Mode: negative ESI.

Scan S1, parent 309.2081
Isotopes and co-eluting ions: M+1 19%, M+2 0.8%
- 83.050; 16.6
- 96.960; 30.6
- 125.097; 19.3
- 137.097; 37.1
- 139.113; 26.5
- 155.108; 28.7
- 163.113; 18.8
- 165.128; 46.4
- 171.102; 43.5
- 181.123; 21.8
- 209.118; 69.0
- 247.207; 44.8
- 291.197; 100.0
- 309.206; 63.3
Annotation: Composition C18H29O4-; not identified further. It comes off at 93 s. Energy setting: 30.
Assigned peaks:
83.050: C5H7O-
125.097: C8H13O-
137.097: C9H13O-
139.113: C9H15O-
155.108: C9H15O2-
163.113: C11H15O-
165.128: C11H17O-
171.102: C9H15O3-
181.123: C11H17O2-
209.118: C12H17O3-
247.207: C17H27O-
291.197: C18H27O3-
309.206: C18H29O4- precursor

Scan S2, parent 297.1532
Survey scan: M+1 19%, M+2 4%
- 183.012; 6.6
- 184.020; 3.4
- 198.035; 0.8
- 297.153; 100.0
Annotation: Likely formula C16H26O3S ([M-H]-, ion C16H25O3S-). Likely class: Benzene and substituted derivatives. It comes off at 93 s. Energy setting: 30.
Assigned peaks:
183.012: C8H7O3S-
184.020: C8H8O3S-•
198.035: C9H10O3S-•
297.153: C16H25O3S- precursor
Ranked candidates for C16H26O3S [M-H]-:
4-decan-3-ylbenzenesulfonic acid, CCCCCCCC(CC)c1ccc(S(=O)(=O)O)cc1 0.19
4-decan-2-ylbenzenesulfonic acid, CCCCCCCCC(C)c1ccc(S(=O)(=O)O)cc1 0.07
4-decylbenzenesulfonic acid, CCCCCCCCCCc1ccc(S(=O)(=O)O)cc1 0.05
4-decan-5-ylbenzenesulfonic acid, CCCCCC(CCCC)c1ccc(S(=O)(=O)O)cc1 0.04
C10-LAS, CCCCCCC(CCC)c1ccc(S(=O)(=O)O)cc1 0.04
other 0.61

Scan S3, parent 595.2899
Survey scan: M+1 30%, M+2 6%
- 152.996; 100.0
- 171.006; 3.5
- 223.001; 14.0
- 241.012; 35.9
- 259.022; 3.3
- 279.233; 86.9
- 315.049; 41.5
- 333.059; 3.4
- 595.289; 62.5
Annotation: lysophosphatidylinositol; LPI 18:2; C27H49O12P; [M-H]-. It comes off at 93 s. Energy setting: 30.
Assigned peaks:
152.996: C3H6O5P-
223.001: C6H8O7P-
241.012: C6H10O8P-
279.233: C18H31O2-
315.049: C9H16O10P-
595.289: C27H48O12P- precursor

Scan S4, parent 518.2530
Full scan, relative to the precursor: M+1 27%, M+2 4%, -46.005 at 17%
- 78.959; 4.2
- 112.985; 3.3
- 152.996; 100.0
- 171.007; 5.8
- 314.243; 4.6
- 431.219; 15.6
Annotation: Composition C24H41NO9P-; not identified further. Likely class: Glycerophospholipids. It comes off at 93 s. Energy setting: 30.
Assigned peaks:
78.959: O3P-
152.996: C3H6O5P-
171.007: C3H8O6P-
431.219: C21H36O7P-

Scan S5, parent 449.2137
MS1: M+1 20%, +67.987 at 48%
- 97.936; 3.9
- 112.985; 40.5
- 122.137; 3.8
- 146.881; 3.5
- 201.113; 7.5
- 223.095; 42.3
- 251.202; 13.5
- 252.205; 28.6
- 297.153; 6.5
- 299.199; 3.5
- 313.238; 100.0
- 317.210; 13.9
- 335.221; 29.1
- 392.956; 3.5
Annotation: Not annotated. It comes off at 93 s. Energy setting: 30.

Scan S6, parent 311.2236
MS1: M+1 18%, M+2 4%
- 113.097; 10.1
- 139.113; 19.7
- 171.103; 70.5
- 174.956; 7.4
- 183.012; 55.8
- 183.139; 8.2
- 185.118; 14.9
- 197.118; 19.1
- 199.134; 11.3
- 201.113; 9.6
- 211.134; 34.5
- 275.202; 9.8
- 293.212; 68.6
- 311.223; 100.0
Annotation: Composition C18H31O4-; not identified further. Possibly formed in the source. It comes off at 94 s. Energy setting: 30.
Assigned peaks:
113.097: C7H13O-
139.113: C9H15O-
171.103: C9H15O3-
183.139: C11H19O2-
185.118: C10H17O3-
197.118: C11H17O3-
199.134: C11H19O3-
201.113: C10H17O4-
211.134: C12H19O3-
275.202: C18H27O2-
293.212: C18H29O3-
311.223: C18H31O4- precursor

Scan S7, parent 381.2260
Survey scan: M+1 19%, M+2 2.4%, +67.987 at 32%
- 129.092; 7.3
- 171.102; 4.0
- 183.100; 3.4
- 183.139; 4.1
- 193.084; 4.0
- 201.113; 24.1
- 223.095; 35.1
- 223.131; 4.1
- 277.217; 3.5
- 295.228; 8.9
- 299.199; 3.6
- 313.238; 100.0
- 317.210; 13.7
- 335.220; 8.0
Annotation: Composition C19H34NaO6-; not identified further. Likely class: Fatty Acyls. This ion alone may not settle the call. It comes off at 95 s. Energy setting: 30.
Assigned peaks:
129.092: C7H13O2-
171.102: C9H15O3-
183.139: C11H19O2-
201.113: C10H17O4-
223.095: C10H16NaO4-
223.131: C11H20NaO3-
295.228: C18H31O3-
313.238: C18H33O4-
317.210: C18H30NaO3-
335.220: C18H32NaO4-

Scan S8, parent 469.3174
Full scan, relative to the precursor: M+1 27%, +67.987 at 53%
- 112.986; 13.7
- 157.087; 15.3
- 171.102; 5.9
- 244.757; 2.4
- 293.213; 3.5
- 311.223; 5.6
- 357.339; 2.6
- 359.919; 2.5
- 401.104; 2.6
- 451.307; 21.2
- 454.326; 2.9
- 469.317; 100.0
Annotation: Composition C26H45O7-; not identified further. It comes off at 95 s. Energy setting: 30.
Assigned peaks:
157.087: C8H13O3-
171.102: C9H15O3-
293.213: C18H29O3-
311.223: C18H31O4-
451.307: C26H43O6-
469.317: C26H45O7- precursor

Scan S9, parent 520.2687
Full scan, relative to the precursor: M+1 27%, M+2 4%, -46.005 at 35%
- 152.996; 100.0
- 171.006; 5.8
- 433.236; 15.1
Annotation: Composition C24H43NO9P-; not identified further. Likely class: Glycerophospholipids. It comes off at 96 s. Energy setting: 30.
Assigned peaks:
152.996: C3H6O5P-
171.006: C3H8O6P-
433.236: C21H38O7P-

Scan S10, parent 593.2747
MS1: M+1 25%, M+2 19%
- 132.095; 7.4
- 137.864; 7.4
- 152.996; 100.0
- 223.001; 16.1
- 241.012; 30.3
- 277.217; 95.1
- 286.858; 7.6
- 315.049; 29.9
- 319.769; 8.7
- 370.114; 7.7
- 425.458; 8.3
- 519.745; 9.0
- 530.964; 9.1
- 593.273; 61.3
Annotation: LPI 18:3, C27H47O12P, [M-H]-; lysophosphatidylinositol by its class-specific fragments. It comes off at 97 s. Energy setting: 30.
Assigned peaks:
152.996: C3H6O5P-
223.001: C6H8O7P-
241.012: C6H10O8P-
277.217: C18H29O2-
593.273: C27H46O12P- precursor

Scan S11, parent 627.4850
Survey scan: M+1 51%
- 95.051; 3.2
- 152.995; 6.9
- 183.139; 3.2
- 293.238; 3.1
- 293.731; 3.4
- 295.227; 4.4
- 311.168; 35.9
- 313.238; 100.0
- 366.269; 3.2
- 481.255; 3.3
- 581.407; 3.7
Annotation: Composition C36H67O8-; not identified further. Likely class: Fatty Acyls. This ion alone may not settle the call. It comes off at 97 s. Energy setting: 30.
Assigned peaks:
295.227: C18H31O3-
313.238: C18H33O4-

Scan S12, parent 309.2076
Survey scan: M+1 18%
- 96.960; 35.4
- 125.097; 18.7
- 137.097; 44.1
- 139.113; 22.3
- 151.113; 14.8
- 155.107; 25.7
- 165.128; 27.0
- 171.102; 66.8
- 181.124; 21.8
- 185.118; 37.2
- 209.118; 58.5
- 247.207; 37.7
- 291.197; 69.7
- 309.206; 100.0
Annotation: Composition C18H29O4-; not identified further. It comes off at 98 s. Energy setting: 30.
Assigned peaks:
125.097: C8H13O-
137.097: C9H13O-
139.113: C9H15O-
151.113: C10H15O-
155.107: C9H15O2-
165.128: C11H17O-
171.102: C9H15O3-
181.124: C11H17O2-
185.118: C10H17O3-
209.118: C12H17O3-
247.207: C17H27O-
291.197: C18H27O3-
309.206: C18H29O4- precursor

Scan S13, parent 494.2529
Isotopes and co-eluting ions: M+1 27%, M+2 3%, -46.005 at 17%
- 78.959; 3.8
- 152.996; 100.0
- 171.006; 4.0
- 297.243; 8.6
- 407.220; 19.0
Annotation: Composition C22H41NO9P-; not identified further. Likely class: Glycerophospholipids. It comes off at 98 s. Energy setting: 30.
Assigned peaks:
152.996: C3H6O5P-
297.243: C18H33O3-
407.220: C19H36O7P-

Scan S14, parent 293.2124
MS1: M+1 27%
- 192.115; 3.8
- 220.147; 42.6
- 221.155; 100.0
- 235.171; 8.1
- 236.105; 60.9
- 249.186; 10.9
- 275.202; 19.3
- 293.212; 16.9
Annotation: Likely formula C18H30O3 ([M-H]-, ion C18H29O3-). It comes off at 98 s. Energy setting: 30.
Assigned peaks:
220.147: C14H20O2-•
221.155: C14H21O2-
235.171: C15H23O2-
249.186: C16H25O2-
275.202: C18H27O2-
293.212: C18H29O3- precursor

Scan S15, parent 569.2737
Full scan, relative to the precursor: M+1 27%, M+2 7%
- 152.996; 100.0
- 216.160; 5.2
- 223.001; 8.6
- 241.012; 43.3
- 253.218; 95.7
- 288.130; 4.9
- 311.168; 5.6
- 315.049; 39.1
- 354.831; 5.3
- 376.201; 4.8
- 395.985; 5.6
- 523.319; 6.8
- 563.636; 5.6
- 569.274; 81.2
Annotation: lysophosphatidylinositol; LPI 16:1; C25H47O12P; [M-H]-. It comes off at 99 s. Energy setting: 30.
Assigned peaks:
152.996: C3H6O5P-
223.001: C6H8O7P-
241.012: C6H10O8P-
253.218: C16H29O2-
315.049: C9H16O10P-
569.274: C25H46O12P- precursor

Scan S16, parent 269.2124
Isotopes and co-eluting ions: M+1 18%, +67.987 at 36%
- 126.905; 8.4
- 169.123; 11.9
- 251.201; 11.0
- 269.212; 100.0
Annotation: Composition C16H29O3-; not identified further. Likely class: Fatty Acyls. It comes off at 99 s. Energy setting: 30.
Assigned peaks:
169.123: C10H17O2-
251.201: C16H27O2-
269.212: C16H29O3- precursor

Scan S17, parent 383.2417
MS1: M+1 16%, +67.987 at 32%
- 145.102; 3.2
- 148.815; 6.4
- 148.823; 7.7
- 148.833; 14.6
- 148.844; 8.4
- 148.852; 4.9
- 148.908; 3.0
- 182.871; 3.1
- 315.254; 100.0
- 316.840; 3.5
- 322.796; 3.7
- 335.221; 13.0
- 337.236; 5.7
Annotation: Composition C19H36NaO6-; not identified further. Likely class: Fatty Acyls. This ion alone may not settle the call. It comes off at 99 s. Energy setting: 30.
Assigned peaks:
315.254: C18H35O4-
335.221: C18H32NaO4-
337.236: C18H34NaO4-

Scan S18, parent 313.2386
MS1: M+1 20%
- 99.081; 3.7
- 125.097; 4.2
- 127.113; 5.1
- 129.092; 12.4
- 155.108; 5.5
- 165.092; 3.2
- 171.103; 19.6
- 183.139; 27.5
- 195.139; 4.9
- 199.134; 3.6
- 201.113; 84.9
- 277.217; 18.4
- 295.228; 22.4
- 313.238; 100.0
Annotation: Composition C18H33O4-; not identified further. Likely class: Fatty Acyls. Possibly formed in the source. It comes off at 102 s. Energy setting: 30.
Assigned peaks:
99.081: C6H11O-
125.097: C8H13O-
127.113: C8H15O-
129.092: C7H13O2-
155.108: C9H15O2-
171.103: C9H15O3-
183.139: C11H19O2-
195.139: C12H19O2-
199.134: C11H19O3-
201.113: C10H17O4-
277.217: C18H29O2-
295.228: C18H31O3-
313.238: C18H33O4- precursor

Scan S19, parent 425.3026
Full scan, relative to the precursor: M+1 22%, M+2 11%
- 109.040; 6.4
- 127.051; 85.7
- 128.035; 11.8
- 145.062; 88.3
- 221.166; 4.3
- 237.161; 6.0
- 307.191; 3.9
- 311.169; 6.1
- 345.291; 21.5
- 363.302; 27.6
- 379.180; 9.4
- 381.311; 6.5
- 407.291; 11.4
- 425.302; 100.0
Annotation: Likely formula C23H42N2O5 ([M-H]-, ion C23H41N2O5-). Likely class: Carboxylic acids and derivatives. It comes off at 102 s. Energy setting: 30.
Assigned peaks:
109.040: C5H5N2O-
127.051: C5H7N2O2-
128.035: C5H6NO3-
145.062: C5H9N2O3-
221.166: C13H21N2O-
237.161: C13H21N2O2-
307.191: C18H27O4-
345.291: C22H37N2O-
363.302: C22H39N2O2-
381.311: C22H41N2O3-
407.291: C23H39N2O4-
425.302: C23H41N2O5- precursor
Ranked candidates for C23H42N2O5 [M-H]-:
CCCCCCCCC1OC1CCCCCCCC(=O)NC(CCC(N)=O)C(=O)O (in silico) 0.05
other 0.95

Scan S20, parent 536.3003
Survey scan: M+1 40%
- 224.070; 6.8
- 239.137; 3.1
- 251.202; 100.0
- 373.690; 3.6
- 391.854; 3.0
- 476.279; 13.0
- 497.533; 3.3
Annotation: LPC 16:2, C24H46NO7P, [M+HCOO]-; lysophosphatidylcholine by its class-specific fragments. Double-bond position and branching are not determined. It comes off at 103 s. Energy setting: 30.
Assigned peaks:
224.070: C7H15NO5P-
251.202: C16H27O2-
476.279: C23H43NO7P-

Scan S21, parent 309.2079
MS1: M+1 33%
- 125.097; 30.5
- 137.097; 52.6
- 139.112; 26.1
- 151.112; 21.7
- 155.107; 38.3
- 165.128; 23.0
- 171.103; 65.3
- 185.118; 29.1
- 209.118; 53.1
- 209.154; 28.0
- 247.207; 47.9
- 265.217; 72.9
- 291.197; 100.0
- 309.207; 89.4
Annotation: Composition C18H29O4-; not identified further. It comes off at 105 s. Energy setting: 30.
Assigned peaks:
125.097: C8H13O-
137.097: C9H13O-
139.112: C9H15O-
151.112: C10H15O-
155.107: C9H15O2-
165.128: C11H17O-
171.103: C9H15O3-
185.118: C10H17O3-
209.118: C12H17O3-
209.154: C13H21O2-
247.207: C17H27O-
265.217: C17H29O2-
291.197: C18H27O3-
309.207: C18H29O4- precursor

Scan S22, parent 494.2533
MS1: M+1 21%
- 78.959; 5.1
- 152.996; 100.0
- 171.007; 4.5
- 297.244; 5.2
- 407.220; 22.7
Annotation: Lipid LPS 16:1 (C22H42NO9P, [M-H]-); chains and positions are not fixed. It comes off at 106 s. Energy setting: 30.
Assigned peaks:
78.959: O3P-
152.996: C3H6O5P-
171.007: C3H8O6P-
297.244: C18H33O3-
407.220: C19H36O7P-

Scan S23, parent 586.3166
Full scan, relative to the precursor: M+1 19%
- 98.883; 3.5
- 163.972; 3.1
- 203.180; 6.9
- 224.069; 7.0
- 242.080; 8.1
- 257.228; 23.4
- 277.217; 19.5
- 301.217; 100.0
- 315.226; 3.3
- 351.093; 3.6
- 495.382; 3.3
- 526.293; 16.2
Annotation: Lipid: LPC 20:5 (C28H48NO7P, [M+HCOO]-). The chain is known only by its carbons and double bonds. It comes off at 106 s. Energy setting: 30.
Assigned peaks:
203.180: C15H23-
224.069: C7H15NO5P-
242.080: C7H17NO6P-
257.228: C19H29-
277.217: C18H29O2-
301.217: C20H29O2-
526.293: C27H45NO7P-

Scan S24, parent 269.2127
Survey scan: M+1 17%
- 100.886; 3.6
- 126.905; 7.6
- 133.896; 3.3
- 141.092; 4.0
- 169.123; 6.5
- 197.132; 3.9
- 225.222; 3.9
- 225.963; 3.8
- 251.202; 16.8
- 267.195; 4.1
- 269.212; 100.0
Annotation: Composition C16H29O3-; not identified further. It comes off at 106 s. Energy setting: 30.
Assigned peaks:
141.092: C8H13O2-
169.123: C10H17O2-
225.222: C15H29O-
251.202: C16H27O2-
269.212: C16H29O3- precursor

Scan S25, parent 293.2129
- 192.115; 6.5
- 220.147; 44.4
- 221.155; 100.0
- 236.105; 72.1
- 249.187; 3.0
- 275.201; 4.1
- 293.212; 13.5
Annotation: Likely formula C18H30O3 ([M-H]-, ion C18H29O3-). It comes off at 106 s. Energy setting: 30.
Assigned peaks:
220.147: C14H20O2-•
221.155: C14H21O2-
275.201: C18H27O2-
293.212: C18H29O3- precursor

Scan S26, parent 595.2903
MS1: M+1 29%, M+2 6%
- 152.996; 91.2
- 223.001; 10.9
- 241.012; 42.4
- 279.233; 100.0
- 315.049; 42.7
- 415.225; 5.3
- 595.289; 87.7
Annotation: Level 3: LPI 18:2 | C27H49O12P | [M-H]-. It comes off at 108 s. Energy setting: 30.
Assigned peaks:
152.996: C3H6O5P-
223.001: C6H8O7P-
241.012: C6H10O8P-
279.233: C18H31O2-
315.049: C9H16O10P-
415.225: C21H36O6P-
595.289: C27H48O12P- precursor

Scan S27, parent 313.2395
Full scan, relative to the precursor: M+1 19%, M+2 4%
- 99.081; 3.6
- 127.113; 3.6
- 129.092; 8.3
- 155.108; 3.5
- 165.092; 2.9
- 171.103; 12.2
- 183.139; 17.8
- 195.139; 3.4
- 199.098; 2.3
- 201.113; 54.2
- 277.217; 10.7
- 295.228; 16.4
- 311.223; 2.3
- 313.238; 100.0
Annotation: Likely formula C18H34O4 ([M-H]-, ion C18H33O4-). Likely class: Fatty Acyls. It comes off at 109 s. Energy setting: 30.
Assigned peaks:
99.081: C6H11O-
127.113: C8H15O-
129.092: C7H13O2-
155.108: C9H15O2-
165.092: C10H13O2-
171.103: C9H15O3-
183.139: C11H19O2-
195.139: C12H19O2-
199.098: C10H15O4-
201.113: C10H17O4-
277.217: C18H29O2-
295.228: C18H31O3-
313.238: C18H33O4- precursor

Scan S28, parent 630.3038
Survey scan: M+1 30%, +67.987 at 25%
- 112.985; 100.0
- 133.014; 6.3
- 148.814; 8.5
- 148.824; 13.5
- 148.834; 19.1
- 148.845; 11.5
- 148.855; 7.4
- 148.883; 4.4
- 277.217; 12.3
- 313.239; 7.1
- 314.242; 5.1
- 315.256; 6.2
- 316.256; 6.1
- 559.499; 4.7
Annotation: Composition C28H50NNaO11P-; not identified further. This ion alone may not settle the call. It comes off at 110 s. Energy setting: 30.
Assigned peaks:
112.985: C2H2NaO4-
133.014: C4H5O5-
277.217: C18H29O2-
313.239: C18H33O4-
315.256: C18H35O4-

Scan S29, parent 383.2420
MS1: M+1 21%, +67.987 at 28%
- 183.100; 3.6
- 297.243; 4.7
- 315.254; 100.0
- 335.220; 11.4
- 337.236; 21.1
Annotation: Composition C19H36NaO6-; not identified further. Likely class: Fatty Acyls. This ion alone may not settle the call. It comes off at 113 s. Energy setting: 30.
Assigned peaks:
315.254: C18H35O4-
335.220: C18H32NaO4-
337.236: C18H34NaO4-

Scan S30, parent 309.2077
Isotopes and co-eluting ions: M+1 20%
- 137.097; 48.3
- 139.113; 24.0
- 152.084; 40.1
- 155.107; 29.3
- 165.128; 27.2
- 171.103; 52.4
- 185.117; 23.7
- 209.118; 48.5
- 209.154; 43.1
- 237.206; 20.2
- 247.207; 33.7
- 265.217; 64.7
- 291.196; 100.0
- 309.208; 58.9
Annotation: Composition C18H29O4-; not identified further. It comes off at 113 s. Energy setting: 30.
Assigned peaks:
137.097: C9H13O-
139.113: C9H15O-
152.084: C9H12O2-•
155.107: C9H15O2-
165.128: C11H17O-
171.103: C9H15O3-
185.117: C10H17O3-
209.118: C12H17O3-
209.154: C13H21O2-
247.207: C17H27O-
265.217: C17H29O2-
291.196: C18H27O3-
309.208: C18H29O4- precursor

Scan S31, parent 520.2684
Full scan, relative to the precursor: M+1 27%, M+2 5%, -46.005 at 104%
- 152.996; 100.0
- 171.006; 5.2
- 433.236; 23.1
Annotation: Composition C24H43NO9P-; not identified further. Likely class: Glycerophospholipids. It comes off at 114 s. Energy setting: 30.
Assigned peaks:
152.996: C3H6O5P-
171.006: C3H8O6P-
433.236: C21H38O7P-

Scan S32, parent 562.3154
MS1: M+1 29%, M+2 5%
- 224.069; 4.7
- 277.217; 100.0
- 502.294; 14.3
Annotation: Level 3: LPC 18:3 | C26H48NO7P | [M+HCOO]-. It comes off at 114 s. Energy setting: 30.
Assigned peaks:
224.069: C7H15NO5P-
277.217: C18H29O2-
502.294: C25H45NO7P-

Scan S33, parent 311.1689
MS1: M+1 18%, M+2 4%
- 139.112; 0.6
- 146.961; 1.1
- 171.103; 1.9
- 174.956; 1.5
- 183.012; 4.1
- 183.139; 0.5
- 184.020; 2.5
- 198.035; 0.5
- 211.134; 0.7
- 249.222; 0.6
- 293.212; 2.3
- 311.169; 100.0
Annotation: Likely formula C17H28O3S ([M-H]-, ion C17H27O3S-). Likely class: Benzene and substituted derivatives. It comes off at 114 s. Energy setting: 30.
Assigned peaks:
139.112: C9H15O-
171.103: C9H15O3-
183.012: C8H7O3S-
183.139: C11H19O2-
184.020: C8H8O3S-•
198.035: C9H10O3S-•
211.134: C12H19O3-
311.169: C17H27O3S- precursor
Ranked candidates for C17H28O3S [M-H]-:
4-undecan-2-ylbenzenesulfonic acid, CCCCCCCCCC(C)c1ccc(S(=O)(=O)O)cc1 0.08
4-undecan-3-ylbenzenesulfonic acid, CCCCCCCCC(CC)c1ccc(S(=O)(=O)O)cc1 0.06
other 0.86

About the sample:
Species: Helicoverpa armigera
Mass spectrometer: Thermo Fusion Tribrid Orbitrap
Preparation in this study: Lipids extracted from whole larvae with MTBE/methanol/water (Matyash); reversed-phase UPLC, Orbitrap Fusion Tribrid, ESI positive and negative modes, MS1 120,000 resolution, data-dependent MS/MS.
Treatment: artificial diet (control)
Material: whole larvae
Time: late response (48 h)
Method: negative mode
Medium: artificial diet
Dataset: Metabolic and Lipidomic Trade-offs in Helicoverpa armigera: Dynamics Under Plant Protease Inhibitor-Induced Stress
